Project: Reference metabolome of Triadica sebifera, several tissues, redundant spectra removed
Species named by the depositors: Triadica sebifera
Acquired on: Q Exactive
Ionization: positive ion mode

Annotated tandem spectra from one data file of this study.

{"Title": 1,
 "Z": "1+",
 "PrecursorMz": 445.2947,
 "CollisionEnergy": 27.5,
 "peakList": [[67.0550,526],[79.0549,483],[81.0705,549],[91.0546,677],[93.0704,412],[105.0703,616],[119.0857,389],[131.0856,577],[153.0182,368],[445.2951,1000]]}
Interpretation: Composition C27H41O5+; not identified further.
Assigned peaks: 445.2951 = C27H41O5+ (precursor); 153.0182 = C7H5O4+; 131.0856 = C10H11+; 119.0857 = C9H11+; 105.0703 = C8H9+; 93.0704 = C7H9+; 91.0546 = C7H7+; 81.0705 = C6H9+; 79.0549 = C6H7+; 67.0550 = C5H7+

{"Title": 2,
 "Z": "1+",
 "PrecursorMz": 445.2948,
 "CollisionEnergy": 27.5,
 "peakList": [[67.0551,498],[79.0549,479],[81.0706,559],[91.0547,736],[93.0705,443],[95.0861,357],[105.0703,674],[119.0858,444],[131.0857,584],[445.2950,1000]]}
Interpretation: Composition C27H41O5+; not identified further.
Assigned peaks: 445.2950 = C27H41O5+ (precursor); 131.0857 = C10H11+; 119.0858 = C9H11+; 105.0703 = C8H9+; 95.0861 = C7H11+; 93.0705 = C7H9+; 91.0547 = C7H7+; 81.0706 = C6H9+; 79.0549 = C6H7+; 67.0551 = C5H7+

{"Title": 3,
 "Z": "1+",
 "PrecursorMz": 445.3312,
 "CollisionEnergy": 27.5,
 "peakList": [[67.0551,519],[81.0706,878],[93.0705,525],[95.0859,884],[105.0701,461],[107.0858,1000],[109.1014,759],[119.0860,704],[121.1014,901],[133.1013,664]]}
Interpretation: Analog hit: Deoxycholic acid | CC(CCC(=O)O)C1CCC2C3CCC4CC(O)CCC4(C)C3CC(O)C12C | [M+H-H2O]+ | delta +70.0419 | +C4H6O. That gives C28H45O4+. Treat the relationship as a lead only.
Assigned peaks: 133.1013 = C10H13+; 121.1014 = C9H13+; 119.0860 = C9H11+; 109.1014 = C8H13+; 107.0858 = C8H11+; 105.0701 = C8H9+; 95.0859 = C7H11+; 93.0705 = C7H9+; 81.0706 = C6H9+; 67.0551 = C5H7+

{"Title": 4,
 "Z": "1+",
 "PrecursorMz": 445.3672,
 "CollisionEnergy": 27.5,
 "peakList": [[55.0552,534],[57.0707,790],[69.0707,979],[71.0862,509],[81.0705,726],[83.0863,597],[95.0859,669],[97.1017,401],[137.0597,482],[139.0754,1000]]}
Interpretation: Composition C29H49O3+; not identified further.
Assigned peaks: 139.0754 = C8H11O2+; 137.0597 = C8H9O2+; 97.1017 = C7H13+; 95.0859 = C7H11+; 83.0863 = C6H11+; 81.0705 = C6H9+; 71.0862 = C5H11+; 69.0707 = C5H9+; 57.0707 = C4H9+; 55.0552 = C4H7+
Possible structures for C29H48O3 [M+H]+ (probability): CC(=CC(=O)c1c(C)c(O)c(C)c(C)c1O)CCCC(C)CCCC(C)CCCC(C)C: 0.06; CC(=CCC1=C(C)C(=O)C2(C)OC2(C)C1=O)CCCC(C)CCCC(C)CCCC(C)C: 0.03; Cc1c(C)c2c(c(C=O)c1O)CCC(C)(CCCC(C)CCCC(C)CCCC(C)C)O2: 0.03; Cc1cc2c(c(C)c1O)C(=O)CC(C)(CCCC(C)CCCC(C)CCCCC(C)C)O2 (in silico): 0.03; not listed: 0.85

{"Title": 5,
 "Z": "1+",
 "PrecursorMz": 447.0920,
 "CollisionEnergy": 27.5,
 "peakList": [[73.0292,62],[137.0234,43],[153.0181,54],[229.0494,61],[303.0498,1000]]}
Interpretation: Composition C21H19O11+; not identified further.
Assigned peaks: 303.0498 = C15H11O7+; 229.0494 = C13H9O4+; 153.0181 = C7H5O4+; 137.0234 = C7H5O3+; 73.0292 = C3H5O2+

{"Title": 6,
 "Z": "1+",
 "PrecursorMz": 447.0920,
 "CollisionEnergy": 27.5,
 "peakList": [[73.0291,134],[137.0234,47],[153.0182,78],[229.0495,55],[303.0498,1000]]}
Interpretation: Composition C21H19O11+; not identified further.
Assigned peaks: 303.0498 = C15H11O7+; 229.0495 = C13H9O4+; 153.0182 = C7H5O4+; 137.0234 = C7H5O3+; 73.0291 = C3H5O2+

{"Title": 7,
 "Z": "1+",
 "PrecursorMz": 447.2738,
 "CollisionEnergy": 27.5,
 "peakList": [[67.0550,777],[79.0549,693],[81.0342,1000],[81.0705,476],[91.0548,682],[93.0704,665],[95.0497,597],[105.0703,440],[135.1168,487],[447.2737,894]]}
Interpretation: Composition C26H39O6+; not identified further.
Assigned peaks: 447.2737 = C26H39O6+ (precursor); 135.1168 = C10H15+; 105.0703 = C8H9+; 95.0497 = C6H7O+; 93.0704 = C7H9+; 91.0548 = C7H7+; 81.0705 = C6H9+; 81.0342 = C5H5O+; 79.0549 = C6H7+; 67.0550 = C5H7+

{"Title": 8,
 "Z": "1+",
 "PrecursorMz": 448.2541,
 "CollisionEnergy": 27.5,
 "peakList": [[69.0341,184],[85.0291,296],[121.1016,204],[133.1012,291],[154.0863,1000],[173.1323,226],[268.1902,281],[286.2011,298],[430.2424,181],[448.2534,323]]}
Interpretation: Tentative composition C21H38NO9+.
Assigned peaks: 448.2534 = C21H38NO9+ (precursor); 286.2011 = C15H28NO4+; 268.1902 = C15H26NO3+; 173.1323 = C13H17+; 154.0863 = C8H12NO2+; 133.1012 = C10H13+; 121.1016 = C9H13+; 85.0291 = C4H5O2+; 69.0341 = C4H5O+

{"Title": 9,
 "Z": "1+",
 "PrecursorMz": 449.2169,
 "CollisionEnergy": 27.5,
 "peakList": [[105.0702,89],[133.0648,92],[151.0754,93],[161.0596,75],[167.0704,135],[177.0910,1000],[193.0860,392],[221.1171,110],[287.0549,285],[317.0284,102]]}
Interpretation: Composition C24H33O8+; not identified further.
Assigned peaks: 221.1171 = C13H17O3+; 193.0860 = C11H13O3+; 177.0910 = C11H13O2+; 167.0704 = C9H11O3+; 161.0596 = C10H9O2+; 151.0754 = C9H11O2+; 133.0648 = C9H9O+; 105.0702 = C8H9+

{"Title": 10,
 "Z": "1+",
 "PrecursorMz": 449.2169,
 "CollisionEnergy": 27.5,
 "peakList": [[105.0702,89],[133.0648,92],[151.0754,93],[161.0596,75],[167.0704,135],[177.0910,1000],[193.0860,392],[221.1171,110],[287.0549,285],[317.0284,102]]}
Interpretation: Composition C24H33O8+; not identified further.
Assigned peaks: 221.1171 = C13H17O3+; 193.0860 = C11H13O3+; 177.0910 = C11H13O2+; 167.0704 = C9H11O3+; 161.0596 = C10H9O2+; 151.0754 = C9H11O2+; 133.0648 = C9H9O+; 105.0702 = C8H9+

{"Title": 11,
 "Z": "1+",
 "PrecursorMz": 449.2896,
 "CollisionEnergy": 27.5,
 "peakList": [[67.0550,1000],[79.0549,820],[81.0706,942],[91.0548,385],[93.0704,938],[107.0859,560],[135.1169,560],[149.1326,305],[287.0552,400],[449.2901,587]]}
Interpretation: Composition C26H41O6+; not identified further.
Assigned peaks: 449.2901 = C26H41O6+ (precursor); 149.1326 = C11H17+; 135.1169 = C10H15+; 107.0859 = C8H11+; 93.0704 = C7H9+; 91.0548 = C7H7+; 81.0706 = C6H9+; 79.0549 = C6H7+; 67.0550 = C5H7+

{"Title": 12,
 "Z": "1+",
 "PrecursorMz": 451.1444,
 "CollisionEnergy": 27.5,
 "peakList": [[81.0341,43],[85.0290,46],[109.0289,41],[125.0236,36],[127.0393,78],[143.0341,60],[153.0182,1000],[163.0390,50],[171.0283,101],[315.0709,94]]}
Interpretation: C18H27O13+; most likely C18H26O13 as [M+H]+. No structure assigned.
Assigned peaks: 315.0709 = C13H15O9+; 171.0283 = C7H7O5+; 163.0390 = C9H7O3+; 153.0182 = C7H5O4+; 143.0341 = C6H7O4+; 127.0393 = C6H7O3+; 109.0289 = C6H5O2+; 85.0290 = C4H5O2+; 81.0341 = C5H5O+
Possible structures for C18H26O13 [M+H]+ (probability): CC(O)(CO)C(O)COC1OC(COC(=O)c2cc(O)c(O)c(O)c2)C(O)C(O)C1O: 0.12; CC(O)(COC1OC(COC(=O)c2cc(O)c(O)c(O)c2)C(O)C(O)C1O)C(O)CO (in silico): 0.06; not listed: 0.82

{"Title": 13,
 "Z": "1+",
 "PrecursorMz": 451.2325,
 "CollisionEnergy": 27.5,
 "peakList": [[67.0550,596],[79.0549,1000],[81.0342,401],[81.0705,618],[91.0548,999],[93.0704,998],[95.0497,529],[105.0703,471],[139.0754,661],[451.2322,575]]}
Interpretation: Composition C24H35O8+; not identified further.
Assigned peaks: 451.2322 = C24H35O8+ (precursor); 139.0754 = C8H11O2+; 105.0703 = C8H9+; 95.0497 = C6H7O+; 93.0704 = C7H9+; 91.0548 = C7H7+; 81.0705 = C6H9+; 81.0342 = C5H5O+; 79.0549 = C6H7+; 67.0550 = C5H7+

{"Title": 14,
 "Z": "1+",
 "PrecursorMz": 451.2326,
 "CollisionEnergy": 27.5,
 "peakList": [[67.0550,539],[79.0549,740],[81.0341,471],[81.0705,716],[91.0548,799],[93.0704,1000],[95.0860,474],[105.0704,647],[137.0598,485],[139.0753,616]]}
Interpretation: Composition C24H35O8+; not identified further.
Assigned peaks: 139.0753 = C8H11O2+; 137.0598 = C8H9O2+; 105.0704 = C8H9+; 95.0860 = C7H11+; 93.0704 = C7H9+; 91.0548 = C7H7+; 81.0705 = C6H9+; 81.0341 = C5H5O+; 79.0549 = C6H7+; 67.0550 = C5H7+

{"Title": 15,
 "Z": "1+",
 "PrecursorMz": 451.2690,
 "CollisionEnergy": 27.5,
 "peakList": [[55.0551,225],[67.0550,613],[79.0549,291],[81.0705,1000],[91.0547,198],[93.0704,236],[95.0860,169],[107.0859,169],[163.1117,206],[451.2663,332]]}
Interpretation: Composition C25H39O7+; not identified further.
Assigned peaks: 451.2663 = C25H39O7+ (precursor); 163.1117 = C11H15O+; 107.0859 = C8H11+; 95.0860 = C7H11+; 93.0704 = C7H9+; 91.0547 = C7H7+; 81.0705 = C6H9+; 79.0549 = C6H7+; 67.0550 = C5H7+; 55.0551 = C4H7+

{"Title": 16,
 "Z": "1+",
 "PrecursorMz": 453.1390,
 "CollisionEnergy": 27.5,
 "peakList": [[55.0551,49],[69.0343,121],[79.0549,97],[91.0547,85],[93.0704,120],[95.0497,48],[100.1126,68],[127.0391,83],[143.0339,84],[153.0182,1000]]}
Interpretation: Composition C21H25O11+; not identified further.
Assigned peaks: 153.0182 = C7H5O4+; 143.0339 = C6H7O4+; 127.0391 = C6H7O3+; 95.0497 = C6H7O+; 93.0704 = C7H9+; 91.0547 = C7H7+; 79.0549 = C6H7+; 69.0343 = C4H5O+; 55.0551 = C4H7+

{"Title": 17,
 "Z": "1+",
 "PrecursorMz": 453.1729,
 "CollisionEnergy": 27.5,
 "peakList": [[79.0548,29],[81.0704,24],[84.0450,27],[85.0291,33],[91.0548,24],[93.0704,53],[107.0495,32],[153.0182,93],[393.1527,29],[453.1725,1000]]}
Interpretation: C20H30NaO10+; most likely C20H30O10 as [M+Na]+. No structure assigned.
Assigned peaks: 453.1725 = C20H30NaO10+ (precursor); 393.1527 = C18H26NaO8+ (C2H4O2 lost); 153.0182 = C7H5O4+; 107.0495 = C7H7O+; 93.0704 = C7H9+; 91.0548 = C7H7+; 85.0291 = C4H5O2+; 81.0704 = C6H9+; 79.0548 = C6H7+
Possible structures for C20H30O10 [M+Na]+ (probability): CC(C=CC(=O)O)=CC=CCC(OC1OC(CO)C(O)C(O)C1O)C(C)CC(=O)O: 0.07; COC1C(O)C(C(C)(C)O)C2C(=O)OC3C(O)C4(CC(C(C)O)C(=O)O4)C1(C)C32O: 0.06; not listed: 0.87

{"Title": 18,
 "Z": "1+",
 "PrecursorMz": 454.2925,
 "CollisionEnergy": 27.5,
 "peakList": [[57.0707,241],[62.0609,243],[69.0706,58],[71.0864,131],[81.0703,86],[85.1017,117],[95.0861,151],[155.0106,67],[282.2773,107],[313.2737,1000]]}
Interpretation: Lipid: LPE 16:0 (C21H44NO7P, [M+H]+).
Assigned peaks: 313.2737 = C19H37O3+; 155.0106 = C3H8O5P+; 95.0861 = C7H11+; 85.1017 = C6H13+; 81.0703 = C6H9+; 71.0864 = C5H11+; 69.0706 = C5H9+; 62.0609 = C2H8NO+; 57.0707 = C4H9+

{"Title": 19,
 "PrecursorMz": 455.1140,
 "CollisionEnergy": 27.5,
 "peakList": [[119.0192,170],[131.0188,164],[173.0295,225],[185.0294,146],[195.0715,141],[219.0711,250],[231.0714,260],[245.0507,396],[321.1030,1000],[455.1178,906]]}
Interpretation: No annotation.

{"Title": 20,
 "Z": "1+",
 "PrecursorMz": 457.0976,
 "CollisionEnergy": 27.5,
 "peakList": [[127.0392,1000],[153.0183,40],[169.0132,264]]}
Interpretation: Tentative composition C19H21O13+.
Assigned peaks: 169.0132 = C7H5O5+; 153.0183 = C7H5O4+; 127.0392 = C6H7O3+

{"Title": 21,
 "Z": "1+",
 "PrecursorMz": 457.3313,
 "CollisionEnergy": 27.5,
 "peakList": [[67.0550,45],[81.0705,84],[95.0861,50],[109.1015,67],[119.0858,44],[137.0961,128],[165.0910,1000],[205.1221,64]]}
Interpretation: Composition C29H45O4+; not identified further.
Assigned peaks: 205.1221 = C13H17O2+; 165.0910 = C10H13O2+; 137.0961 = C9H13O+; 119.0858 = C9H11+; 109.1015 = C8H13+; 95.0861 = C7H11+; 81.0705 = C6H9+; 67.0550 = C5H7+

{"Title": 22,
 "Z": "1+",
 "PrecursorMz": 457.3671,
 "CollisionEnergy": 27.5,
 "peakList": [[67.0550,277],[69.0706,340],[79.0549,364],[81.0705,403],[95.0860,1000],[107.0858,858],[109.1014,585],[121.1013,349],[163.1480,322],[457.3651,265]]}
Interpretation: C30H49O3+; most likely C30H48O3 as [M+H]+. No structure assigned.
Assigned peaks: 457.3651 = C30H49O3+ (precursor); 163.1480 = C12H19+; 121.1013 = C9H13+; 109.1014 = C8H13+; 107.0858 = C8H11+; 95.0860 = C7H11+; 81.0705 = C6H9+; 79.0549 = C6H7+; 69.0706 = C5H9+; 67.0550 = C5H7+

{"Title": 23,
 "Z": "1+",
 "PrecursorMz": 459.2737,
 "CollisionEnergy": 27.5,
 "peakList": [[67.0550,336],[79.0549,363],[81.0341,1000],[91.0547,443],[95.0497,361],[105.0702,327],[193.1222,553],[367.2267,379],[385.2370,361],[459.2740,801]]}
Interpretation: Composition C27H39O6+; not identified further.
Assigned peaks: 459.2740 = C27H39O6+ (precursor); 385.2370 = C24H33O4+ (C3H6O2 lost); 367.2267 = C24H31O3+ (C3H8O3 lost); 193.1222 = C12H17O2+; 105.0702 = C8H9+; 95.0497 = C6H7O+; 91.0547 = C7H7+; 81.0341 = C5H5O+; 79.0549 = C6H7+; 67.0550 = C5H7+

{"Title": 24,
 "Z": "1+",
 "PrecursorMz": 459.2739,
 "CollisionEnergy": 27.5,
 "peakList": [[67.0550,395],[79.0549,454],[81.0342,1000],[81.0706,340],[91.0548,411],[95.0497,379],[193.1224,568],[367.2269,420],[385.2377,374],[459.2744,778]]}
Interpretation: Composition C27H39O6+; not identified further.
Assigned peaks: 459.2744 = C27H39O6+ (precursor); 385.2377 = C24H33O4+ (C3H6O2 lost); 367.2269 = C24H31O3+ (C3H8O3 lost); 193.1224 = C12H17O2+; 95.0497 = C6H7O+; 91.0548 = C7H7+; 81.0706 = C6H9+; 81.0342 = C5H5O+; 79.0549 = C6H7+; 67.0550 = C5H7+

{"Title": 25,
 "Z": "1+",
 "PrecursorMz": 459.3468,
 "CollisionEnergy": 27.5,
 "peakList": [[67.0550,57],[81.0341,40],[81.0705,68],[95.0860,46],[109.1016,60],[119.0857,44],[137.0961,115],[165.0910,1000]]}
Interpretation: Composition C29H47O4+; not identified further.
Assigned peaks: 165.0910 = C10H13O2+; 137.0961 = C9H13O+; 119.0857 = C9H11+; 109.1016 = C8H13+; 95.0860 = C7H11+; 81.0705 = C6H9+; 81.0341 = C5H5O+; 67.0550 = C5H7+

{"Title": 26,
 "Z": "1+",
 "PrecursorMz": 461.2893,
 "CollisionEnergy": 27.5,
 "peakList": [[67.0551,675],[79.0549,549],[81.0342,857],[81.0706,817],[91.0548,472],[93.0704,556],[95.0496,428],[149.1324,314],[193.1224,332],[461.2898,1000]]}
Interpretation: Composition C27H41O6+; not identified further.
Assigned peaks: 461.2898 = C27H41O6+ (precursor); 193.1224 = C12H17O2+; 149.1324 = C11H17+; 95.0496 = C6H7O+; 93.0704 = C7H9+; 91.0548 = C7H7+; 81.0706 = C6H9+; 81.0342 = C5H5O+; 79.0549 = C6H7+; 67.0551 = C5H7+

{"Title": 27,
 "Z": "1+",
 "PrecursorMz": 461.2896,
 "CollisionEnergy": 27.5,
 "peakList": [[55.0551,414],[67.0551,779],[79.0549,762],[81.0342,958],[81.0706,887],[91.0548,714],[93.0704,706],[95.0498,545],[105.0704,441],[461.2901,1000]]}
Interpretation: Composition C27H41O6+; not identified further.
Assigned peaks: 461.2901 = C27H41O6+ (precursor); 105.0704 = C8H9+; 95.0498 = C6H7O+; 93.0704 = C7H9+; 91.0548 = C7H7+; 81.0706 = C6H9+; 81.0342 = C5H5O+; 79.0549 = C6H7+; 67.0551 = C5H7+; 55.0551 = C4H7+

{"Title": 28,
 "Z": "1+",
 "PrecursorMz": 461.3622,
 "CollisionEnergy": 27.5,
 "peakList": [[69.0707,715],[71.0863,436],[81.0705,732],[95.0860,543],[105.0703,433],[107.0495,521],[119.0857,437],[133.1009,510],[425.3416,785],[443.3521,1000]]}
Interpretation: Composition C29H49O4+; not identified further.
Assigned peaks: 443.3521 = C29H47O3+ (H2O lost); 425.3416 = C29H45O2+ (2 H2O lost); 133.1009 = C10H13+; 119.0857 = C9H11+; 107.0495 = C7H7O+; 105.0703 = C8H9+; 95.0860 = C7H11+; 81.0705 = C6H9+; 71.0863 = C5H11+; 69.0707 = C5H9+

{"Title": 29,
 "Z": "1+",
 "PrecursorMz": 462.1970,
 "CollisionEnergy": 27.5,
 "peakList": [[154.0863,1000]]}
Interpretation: Composition C20H32NO11+; not identified further.
Assigned peaks: 154.0863 = C8H12NO2+

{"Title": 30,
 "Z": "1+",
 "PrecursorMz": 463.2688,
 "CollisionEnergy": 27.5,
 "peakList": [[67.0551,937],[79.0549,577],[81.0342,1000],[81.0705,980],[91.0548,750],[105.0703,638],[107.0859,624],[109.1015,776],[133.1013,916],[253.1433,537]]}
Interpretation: Composition C26H39O7+; not identified further.
Assigned peaks: 253.1433 = C14H21O4+; 133.1013 = C10H13+; 109.1015 = C8H13+; 107.0859 = C8H11+; 105.0703 = C8H9+; 91.0548 = C7H7+; 81.0705 = C6H9+; 81.0342 = C5H5O+; 79.0549 = C6H7+; 67.0551 = C5H7+
